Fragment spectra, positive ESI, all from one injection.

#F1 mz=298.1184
mz 84.0455 intens 13 "C4H6NO+", mz 84.0813 intens 100 "C5H10N+",
mz 101.1080 intens 13 "C5H13N2+ loss of C9H4NNaO3", mz 120.0806 intens 83 "C8H10N+ loss of C6H7N2NaO3",
mz 129.1016 intens 26 "C6H13N2O+ loss of C8H4NNaO2", mz 130.0860 intens 11 "C6H12NO2+ loss of C8H5N2NaO",
mz 147.1105 intens 26, mz 187.1104 intens 10,
mz 196.0861 intens 10, mz 217.1327 intens 17 "C13H17N2O+ loss of CNNaO2",
mz 244.1669 intens 51, mz 271.1509 intens 21,
mz 296.1597 intens 9, mz 298.1170 intens 67 "C14H17N3NaO3+ (precursor)"
Result: The ion is C14H17N3NaO3+. Likely class: Carboxylic acids and derivatives. Another ion of the same compound would help confirm this. Observed at 1.3 min.

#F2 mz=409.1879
mz 117.0571 intens 3, mz 118.0656 intens 11 "C8H8N+",
mz 130.0656 intens 2, mz 132.0815 intens 6 "C9H10N+",
mz 142.0628 intens 3, mz 143.0720 intens 6,
mz 144.0809 intens 8 "C10H10N+", mz 146.0604 intens 32 "C9H8NO+",
mz 159.0929 intens 6 "C10H11N2+", mz 170.0605 intens 5 "C11H8NO+",
mz 188.0713 intens 100 "C11H10NO2+", mz 189.0738 intens 12,
mz 205.0977 intens 44 "C11H13N2O2+", mz 206.1020 intens 5
Result: The ion is C22H25N4O4+. Likely class: Indoles and derivatives. Observed at 0.9 min.
Structure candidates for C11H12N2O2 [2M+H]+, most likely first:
- 0.30 Tryptophan, NC(Cc1c[nH]c2ccccc12)C(=O)O
- 0.70 none of these

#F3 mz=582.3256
mz 84.0442 intens 3 "C4H6NO+", mz 84.0808 intens 11 "C5H10N+",
mz 129.0676 intens 5, mz 129.1026 intens 43 "C6H13N2O+",
mz 130.1072 intens 4, mz 215.1398 intens 12 "C10H19N2O3+",
mz 222.1230 intens 2 "C11H16N3O2+", mz 240.1379 intens 6 "C16H18NO+",
mz 343.2381 intens 2 "C21H31N2O2+", mz 368.1948 intens 6 "C16H26N5O5+",
mz 369.1971 intens 2, mz 465.2498 intens 2,
mz 564.3129 intens 2 "C26H42N7O7+ loss of H2O", mz 582.3251 intens 100 "C26H44N7O8+ (precursor)"
Result: C26H44N7O8+; most likely C26H43N7O8 as [M+H]+. No structure assigned. Likely class: Polypeptides. Observed at 0.8 min.

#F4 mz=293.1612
mz 83.0602 intens 16 "C4H7N2+", mz 95.0602 intens 17 "C5H7N2+ loss of C9H14N2O3",
mz 134.0696 intens 14 "C7H8N3+ loss of C7H13NO3", mz 136.0892 intens 12,
mz 137.1068 intens 16 "C8H13N2+ loss of C6H8N2O3", mz 139.1226 intens 18 "C8H15N2+ loss of C6H6N2O3",
mz 202.1375 intens 11, mz 219.1599 intens 100 "C12H19N4+ loss of C2H2O3",
mz 220.1640 intens 13, mz 221.1749 intens 21 "C12H21N4+ loss of C2O3",
mz 247.1574 intens 61, mz 248.1597 intens 11,
mz 265.1668 intens 16 "C13H21N4O2+ loss of CO", mz 293.1594 intens 94 "C14H21N4O3+ (precursor)"
Result: The ion is C14H21N4O3+. Observed at 1.0 min.
Structure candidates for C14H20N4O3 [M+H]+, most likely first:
- 0.10 CC(C)CC1NC=CN(C(Cc2cnc[nH]2)C(=O)O)C1=O (in silico)
- 0.90 none of these

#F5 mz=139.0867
mz 82.0628 intens 1, mz 84.0806 intens 1,
mz 93.0398 intens 1, mz 95.0562 intens 1,
mz 96.0677 intens 2, mz 108.0681 intens 4,
mz 109.0764 intens 14 "C6H9N2+ loss of CH2O", mz 109.1114 intens 1,
mz 110.0827 intens 2, mz 113.1070 intens 1,
mz 121.0764 intens 34 "C7H9N2+ loss of H2O", mz 122.0777 intens 2,
mz 126.0475 intens 1, mz 139.0868 intens 100 "C7H11N2O+ (precursor)"
Result: C7H11N2O+; most likely C7H10N2O as [M+H]+. No structure assigned. Observed at 0.8 min.
Structure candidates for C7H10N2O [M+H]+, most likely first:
- 0.23 2-(3-methylpyrazin-2-yl)ethanol, Cc1nccnc1CCO
- 0.21 2-(6-methylpyrazin-2-yl)ethanol, Cc1cncc(CCO)n1
- 0.05 2-(5-methylpyrazin-2-yl)ethanol, Cc1cnc(CCO)cn1
- 0.03 3-(2-methyl-1H-imidazol-5-yl)prop-2-en-1-ol, Cc1ncc(C=CCO)[nH]1
- 0.48 none of these

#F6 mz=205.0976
mz 115.0540 intens 6 "C9H7+ loss of C2H6N2O2", mz 118.0660 intens 22 "C8H8N+ loss of C3H5NO2",
mz 120.0799 intens 6, mz 127.0861 intens 5,
mz 130.0618 intens 7, mz 132.0779 intens 6,
mz 143.0749 intens 10, mz 144.0794 intens 14 "C10H10N+ loss of CH3NO2",
mz 146.0611 intens 36 "C9H8NO+ loss of C2H5NO", mz 156.0844 intens 7,
mz 159.0917 intens 12 "C10H11N2+ loss of CH2O2", mz 170.0644 intens 7,
mz 188.0704 intens 100 "C11H10NO2+ loss of NH3", mz 189.0790 intens 9
Result: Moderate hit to Tryptophan, NC(Cc1c[nH]c2ccccc12)C(=O)O; C11H12N2O2 as [M+H]+. The formula is firmer than the structure. Ambiguous: O=C(O)CNCc1c[nH]c2ccccc12 fits too. Observed at 1.0 min.

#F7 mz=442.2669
mz 86.0973 intens 10 "C5H12N+", mz 133.0622 intens 3,
mz 185.1656 intens 10 "C10H21N2O+", mz 213.0878 intens 6 "C9H13N2O4+",
mz 213.1594 intens 5 "C11H21N2O2+", mz 230.1146 intens 100,
mz 231.1176 intens 10, mz 244.1305 intens 15
Result: C20H36N5O6+; most likely C20H35N5O6 as [M+H]+. No structure assigned. Observed at 0.9 min.
Structure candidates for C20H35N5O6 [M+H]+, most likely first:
- 0.08 CCC(C)C(N)C(=O)NC(C(=O)N1CCCC1C(=O)NC(CC(N)=O)C(=O)O)C(C)C (in silico)
- 0.04 CC(C)CC(N)C(=O)NC(C(=O)N1CCCC1C(=O)NC(CC(N)=O)C(=O)O)C(C)C (in silico)
- 0.88 none of these

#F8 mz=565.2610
mz 136.0753 intens 12 "C8H10NO+", mz 137.0780 intens 3,
mz 145.0599 intens 3, mz 157.0985 intens 5,
mz 185.0915 intens 9 "C8H13N2O3+", mz 207.1142 intens 6,
mz 234.1094 intens 5, mz 235.1087 intens 3,
mz 242.1150 intens 3, mz 313.1501 intens 5,
mz 331.1619 intens 100, mz 332.1629 intens 12,
mz 419.1965 intens 3, mz 565.2625 intens 4 "C25H37N6O9+ (precursor)"
Result: C25H37N6O9+; most likely C25H36N6O9 as [M+H]+. No structure assigned. Likely class: Polypeptides. Observed at 1.1 min.
Structure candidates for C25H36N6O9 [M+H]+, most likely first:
- 0.10 CC(N)C(=O)NC(Cc1ccc(O)cc1)C(=O)N1CCCC1C(=O)NC(CO)C(=O)NCC(=O)NC(C)C(=O)O (in silico)
- 0.03 CC(NC(=O)CNC(=O)C(CO)NC(=O)C1CCCN1C(=O)C(C)NC(=O)C(N)Cc1ccc(O)cc1)C(=O)O (in silico)
- 0.87 none of these

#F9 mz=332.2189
mz 86.0966 intens 100 "C5H12N+", mz 131.0018 intens 5,
mz 185.1676 intens 37, mz 199.1813 intens 39 "C11H23N2O+ loss of C4H7NO4",
mz 200.1839 intens 5, mz 201.0598 intens 4,
mz 213.1593 intens 19 "C11H21N2O2+ loss of C4H9NO3", mz 215.1502 intens 6,
mz 219.1347 intens 15 "C9H19N2O4+ loss of C6H11NO", mz 221.1113 intens 5 "C8H17N2O5+ loss of C7H13N",
mz 227.1776 intens 14, mz 240.1563 intens 4,
mz 297.0583 intens 4, mz 320.1433 intens 7
Result: C15H30N3O5+; most likely C15H29N3O5 as [M+H]+. No structure assigned. Likely class: Polypeptides. Observed at 0.8 min.
Structure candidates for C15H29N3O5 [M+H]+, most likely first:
- 0.25 Ile-Val-Thr, CCC(C)C(N)C(=O)NC(C(=O)NC(C(=O)O)C(C)O)C(C)C
- 0.21 Leu-Val-Thr, CC(C)CC(N)C(=O)NC(C(=O)NC(C(=O)O)C(C)O)C(C)C
- 0.54 none of these

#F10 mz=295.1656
mz 84.0811 intens 18 "C5H10N+", mz 86.0972 intens 100 "C5H12N+",
mz 91.0547 intens 8 "C7H7+", mz 119.0510 intens 7,
mz 120.0804 intens 23 "C8H10N+ loss of C7H13NO4", mz 129.0997 intens 8,
mz 136.0775 intens 16, mz 147.1107 intens 10,
mz 181.1309 intens 8, mz 182.0858 intens 8,
mz 244.1626 intens 9, mz 244.1806 intens 7,
mz 271.1505 intens 7, mz 295.1640 intens 12 "C15H23N2O4+ (precursor)"
Result: C15H23N2O4+; most likely C15H22N2O4 as [M+H]+. No structure assigned. Likely class: Carboxylic acids and derivatives. Observed at 1.2 min.
Structure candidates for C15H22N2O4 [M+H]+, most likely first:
- 0.21 H-Leu-Tyr-OH, CC(C)CC(N)C(=O)NC(Cc1ccc(O)cc1)C(=O)O
- 0.04 Ile-Tyr, CCC(C)C(N)C(=O)NC(Cc1ccc(O)cc1)C(=O)O
- 0.75 none of these

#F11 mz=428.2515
mz 86.0967 intens 4, mz 130.0506 intens 4,
mz 147.0772 intens 10 "C5H11N2O3+", mz 157.1338 intens 5 "C8H17N2O+",
mz 185.1302 intens 2, mz 227.1033 intens 3,
mz 244.1300 intens 100, mz 245.1320 intens 10
Result: C19H34N5O6+; most likely C19H33N5O6 as [M+H]+. No structure assigned. Likely class: Polypeptides. Observed at 1.0 min.
Structure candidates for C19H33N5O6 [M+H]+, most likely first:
- 0.14 CCC(C)C(NC(=O)C(C)N)C(=O)N1CCCC1C(=O)NC(CCC(N)=O)C(=O)O (in silico)
- 0.09 CC(C)CC(NC(=O)C(C)N)C(=O)N1CCCC1C(=O)NC(CCC(N)=O)C(=O)O (in silico)
- 0.77 none of these

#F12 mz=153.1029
mz 107.0597 intens 2 "C6H7N2+ loss of C2H6O", mz 108.0693 intens 1,
mz 110.0822 intens 2, mz 120.0673 intens 1,
mz 121.0770 intens 1, mz 122.0856 intens 5,
mz 123.0919 intens 27 "C7H11N2+ loss of CH2O", mz 124.0968 intens 1,
mz 134.0633 intens 1, mz 135.0924 intens 26 "C8H11N2+ loss of H2O",
mz 136.0956 intens 2, mz 153.1030 intens 100 "C8H13N2O+ (precursor)"
Result: C8H13N2O+; most likely C8H12N2O as [M+H]+. No structure assigned. Observed at 1.1 min.
Structure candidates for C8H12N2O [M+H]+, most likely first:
- 0.30 2-(3,6-dimethylpyrazin-2-yl)ethanol, Cc1cnc(C)c(CCO)n1
- 0.07 2-(5,6-dimethylpyrazin-2-yl)ethanol, Cc1ncc(CCO)nc1C
- 0.06 Cc1cnc(CCO)c(C)n1 (in silico)
- 0.57 none of these

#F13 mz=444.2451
mz 86.0975 intens 5 "C5H12N+", mz 128.1081 intens 3,
mz 130.0496 intens 8 "C5H8NO3+", mz 147.0767 intens 10 "C5H11N2O3+",
mz 173.1304 intens 9 "C13H17+", mz 201.1222 intens 3,
mz 227.1042 intens 3, mz 230.1122 intens 7 "C9H16N3O4+",
mz 244.1297 intens 100 "C10H18N3O4+", mz 245.1321 intens 10
Result: C19H34N5O7+; most likely C19H33N5O7 as [M+H]+. No structure assigned. Observed at 1.0 min.
Structure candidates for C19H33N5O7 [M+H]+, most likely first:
- 0.13 CCC(C)C(NC(=O)C(N)CO)C(=O)N1CCCC1C(=O)NC(CCC(N)=O)C(=O)O (in silico)
- 0.06 CC(C)CC(NC(=O)C(N)CO)C(=O)N1CCCC1C(=O)NC(CCC(N)=O)C(=O)O (in silico)
- 0.81 none of these

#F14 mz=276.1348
mz 84.0448 intens 15 "C4H6NO+ loss of C10H12N2O2", mz 103.0557 intens 4,
mz 119.0721 intens 2, mz 120.0810 intens 92 "C8H10N+ loss of C6H8N2O3",
mz 121.0853 intens 6, mz 130.0632 intens 3,
mz 186.0919 intens 10 "C12H12NO+ loss of C2H6N2O2", mz 231.1130 intens 77 "C13H15N2O2+ loss of CH3NO",
mz 232.1173 intens 3, mz 241.0990 intens 3,
mz 259.1075 intens 100 "C14H15N2O3+ loss of NH3", mz 260.1111 intens 16,
mz 276.1370 intens 4
Result: The ion is C14H18N3O3+. Likely class: Carboxylic acids and derivatives. Observed at 1.2 min.
Structure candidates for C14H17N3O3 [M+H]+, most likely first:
- 0.30 Cyclo(S-Phe-S-Gln), NC(=O)CCC1NC(=O)C(Cc2ccccc2)NC1=O
- 0.70 none of these

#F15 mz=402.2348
mz 86.0968 intens 48 "C5H12N+", mz 129.1033 intens 29 "C6H13N2O+",
mz 133.0609 intens 100 "C4H9N2O3+", mz 143.1175 intens 9 "C7H15N2O+",
mz 157.0973 intens 21 "C7H13N2O2+", mz 171.1139 intens 71 "C8H15N2O2+",
mz 225.1576 intens 14, mz 232.1297 intens 60 "C9H18N3O4+ loss of C8H14N2O2",
mz 242.1845 intens 14 "C12H24N3O2+ loss of C5H8N2O4", mz 270.1814 intens 61 "C13H24N3O3+ loss of C4H8N2O3",
mz 272.1237 intens 7 "C11H18N3O5+ loss of C6H14N2O", mz 289.1531 intens 35 "C16H21N2O3+ loss of CH11N3O3",
mz 385.2067 intens 16 "C17H29N4O6+ loss of NH3", mz 402.2347 intens 40 "C17H32N5O6+ (precursor)"
Result: C17H32N5O6+; most likely C17H31N5O6 as [M+H]+. No structure assigned. Observed at 1.1 min.
Structure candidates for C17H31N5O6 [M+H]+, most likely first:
- 0.07 CCC(C)C(N)C(=O)NCC(=O)NC(C(=O)NC(CC(N)=O)C(=O)O)C(C)C (in silico)
- 0.05 CC(C)CC(N)C(=O)NCC(=O)NC(C(=O)NC(CC(N)=O)C(=O)O)C(C)C (in silico)
- 0.88 none of these

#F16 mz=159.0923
mz 90.9415 intens 3, mz 105.0718 intens 3,
mz 114.0176 intens 3, mz 115.0547 intens 11 "C9H7+ loss of CH4N2",
mz 117.0276 intens 3, mz 117.0596 intens 15,
mz 118.0638 intens 5, mz 120.0682 intens 3,
mz 122.0541 intens 4, mz 130.0666 intens 9,
mz 132.0810 intens 32 "C9H10N+ loss of HCN", mz 142.0652 intens 3 "C10H8N+ loss of NH3",
mz 143.0709 intens 7, mz 159.0917 intens 100 "C10H11N2+ (precursor)"
Result: C10H11N2+; most likely C10H10N2 as [M+H]+. No structure assigned. Likely class: Indoles and derivatives. Observed at 0.9 min.
Structure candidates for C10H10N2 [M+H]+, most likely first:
- 0.39 1,2,3,4-tetrahydropyrrolo[2,3-b]indole, c1ccc2c3c([nH]c2c1)NCC3
- 0.14 3-(aziridin-2-yl)-1H-indole, c1ccc2c(C3CN3)c[nH]c2c1
- 0.08 2-(1H-indol-3-yl)ethanimine, N=CCc1c[nH]c2ccccc12
- 0.39 none of these

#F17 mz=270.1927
mz 84.0819 intens 2 "C5H10N+ loss of C7H14N4O2", mz 86.0948 intens 3 "C5H12N+ loss of C7H12N4O2",
mz 98.0606 intens 10 "C5H8NO+ loss of C7H16N4O", mz 115.0869 intens 2,
mz 138.1294 intens 2, mz 141.1024 intens 3 "C7H13N2O+ loss of C5H11N3O",
mz 166.1243 intens 5, mz 183.1493 intens 15 "C10H19N2O+ loss of C2H5N3O",
mz 185.1059 intens 2, mz 211.1454 intens 56 "C11H19N2O2+ loss of CH5N3",
mz 212.1479 intens 4, mz 225.1704 intens 3 "C11H21N4O+ loss of CH3NO",
mz 253.1668 intens 11 "C12H21N4O2+ loss of NH3", mz 270.1937 intens 100 "C12H24N5O2+ (precursor)"
Result: C12H24N5O2+; most likely C12H23N5O2 as [M+H]+. No structure assigned. Likely class: Carboxylic acids and derivatives. Observed at 0.8 min.
Structure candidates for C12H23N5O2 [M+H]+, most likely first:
- 0.44 cyclo(L-Leu-Arg), CC(C)CC1NC(=O)C(CCCNC(=N)N)NC1=O
- 0.07 CCC(C)C1NC(=O)C(CCCNC(=N)N)NC1=O (in silico)
- 0.49 none of these

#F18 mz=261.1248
mz 91.0553 intens 2 "C7H7+ loss of C7H10N2O3", mz 98.0608 intens 2 "C5H8NO+ loss of C9H9NO2",
mz 107.0496 intens 24 "C7H7O+ loss of C7H10N2O2", mz 113.0714 intens 3 "C5H9N2O+ loss of C9H8O2",
mz 119.0501 intens 2 "C8H7O+ loss of C6H10N2O2", mz 136.0766 intens 34 "C8H10NO+ loss of C6H7NO2",
mz 137.0779 intens 2, mz 147.0439 intens 3 "C9H7O2+ loss of C5H10N2O",
mz 153.0662 intens 2 "C7H9N2O2+ loss of C7H8O", mz 154.0745 intens 9,
mz 155.0817 intens 14 "C7H11N2O2+ loss of C7H6O", mz 188.1089 intens 2,
mz 233.1296 intens 9 "C13H17N2O2+ loss of CO", mz 261.1248 intens 100 "C14H17N2O3+ (precursor)"
Result: [M+H]+ of C14H16N2O3. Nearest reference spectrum cyclo(tyrosyl-prolyl), O=C1C(Cc2ccc(O)cc2)N=C(O)C2CCCN12; the fit is partial, so an isomer is as likely. Class: Organic acids and derivatives > Carboxylic acids and derivatives. Observed at 1.4 min.

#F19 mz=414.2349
mz 86.0972 intens 2, mz 130.0503 intens 3,
mz 143.1173 intens 7 "C7H15N2O+", mz 147.0762 intens 10 "C5H11N2O3+",
mz 171.1119 intens 2, mz 227.1046 intens 3,
mz 244.1298 intens 100 "C10H18N3O4+ loss of C8H14N2O2", mz 245.1339 intens 10
Result: C18H32N5O6+; most likely C18H31N5O6 as [M+H]+. No structure assigned. Likely class: Polypeptides. Observed at 1.2 min.
Structure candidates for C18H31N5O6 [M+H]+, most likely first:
- 0.11 CCC(C)C(NC(=O)CN)C(=O)N1CCCC1C(=O)NC(CCC(N)=O)C(=O)O (in silico)
- 0.05 CC(C)CC(NC(=O)CN)C(=O)N1CCCC1C(=O)NC(CCC(N)=O)C(=O)O (in silico)
- 0.84 none of these

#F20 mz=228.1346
mz 85.0385 intens 10 "C3H5N2O+ loss of C7H13NO2", mz 86.0962 intens 25 "C5H12N+ loss of C5H6N2O3",
mz 113.1077 intens 7 "C6H13N2+ loss of C4H5NO3", mz 116.0717 intens 4,
mz 129.1031 intens 2, mz 141.1022 intens 38 "C7H13N2O+ loss of C3H5NO2",
mz 169.0971 intens 23 "C8H13N2O2+ loss of C2H5NO", mz 170.0972 intens 3,
mz 181.1004 intens 3, mz 211.1087 intens 100 "C10H15N2O3+ loss of NH3",
mz 212.1102 intens 10, mz 228.1343 intens 7 "C10H18N3O3+ (precursor)"
Result: C10H18N3O3+; most likely C10H17N3O3 as [M+H]+. No structure assigned. Likely class: Carboxylic acids and derivatives. Observed at 0.8 min.
Structure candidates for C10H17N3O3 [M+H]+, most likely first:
- 0.39 Cordycedipeptide A, CCC(C)C1NC(=O)C(CC(N)=O)NC1=O
- 0.20 CC(C)CC1NC(=O)C(CC(N)=O)NC1=O
- 0.41 none of these

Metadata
Study organism: Escherichia coli
Mass spectrometer: maXis 4G
Preparation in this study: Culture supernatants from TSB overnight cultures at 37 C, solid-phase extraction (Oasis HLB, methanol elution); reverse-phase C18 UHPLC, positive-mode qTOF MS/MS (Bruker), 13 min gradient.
Medium: tryptic soy broth
Material: culture supernatant
Extract: solid-phase extraction, methanol eluate
Title: AMG Bloom Attack
